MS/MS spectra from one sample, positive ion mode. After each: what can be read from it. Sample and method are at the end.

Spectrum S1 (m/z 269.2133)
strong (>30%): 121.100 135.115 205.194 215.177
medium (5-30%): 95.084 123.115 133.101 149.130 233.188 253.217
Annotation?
Fragment formulas: 233.188 C16H25O+, 215.177 C16H23+, 205.194 C15H25+, 135.115 C10H15+, 123.115 C9H15+, 121.100 C9H13+. Ion formula C16H29O3+; adduct and structure open. (p = 0.98). Eluted at 6.0 min.

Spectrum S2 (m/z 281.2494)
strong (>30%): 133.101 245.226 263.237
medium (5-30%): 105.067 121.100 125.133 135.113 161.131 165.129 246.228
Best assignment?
Ion formula C18H33O2+; adduct and structure open. (p = 0.98). Eluted at 7.5 min.

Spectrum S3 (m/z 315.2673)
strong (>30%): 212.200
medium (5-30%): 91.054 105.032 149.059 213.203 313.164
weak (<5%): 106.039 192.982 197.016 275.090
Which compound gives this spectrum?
Fragments: 212.200 C13H26NO+, 149.059 C9H9O2+, 105.032 C7H5O+, 91.054 C7H7+. Ion formula C17H35N2O3+; adduct and structure open. (p = 0.99). Eluted at 4.0 min.
Candidates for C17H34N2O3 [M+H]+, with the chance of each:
  2-[3-(decanoylamino)propyl-dimethylazaniumyl]acetate, CCCCCCCCCC(=O)NCCC[N+](C)(C)CC(=O)[O-]: 53%
  none of these: 47%

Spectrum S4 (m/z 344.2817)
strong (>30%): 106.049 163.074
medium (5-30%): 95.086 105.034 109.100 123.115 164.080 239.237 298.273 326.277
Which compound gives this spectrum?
Fragments: 298.273 C18H36NO2+, 239.237 C16H31O+, 163.074 C10H11O2+, 123.115 C9H15+, 106.049 C3H8NO3+, 105.034 C7H5O+. Ion formula C19H38NO4+; adduct and structure open. (p = 0.92). Eluted at 6.5 min.

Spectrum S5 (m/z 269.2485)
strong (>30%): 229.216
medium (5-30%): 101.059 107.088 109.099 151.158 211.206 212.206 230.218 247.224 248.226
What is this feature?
Ion formula C17H33O2+; adduct and structure open. (p = 0.99). Eluted at 7.0 min.

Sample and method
Species: Homo sapiens
Mass spectrometer: maXis
Run details: material: skin swab
Data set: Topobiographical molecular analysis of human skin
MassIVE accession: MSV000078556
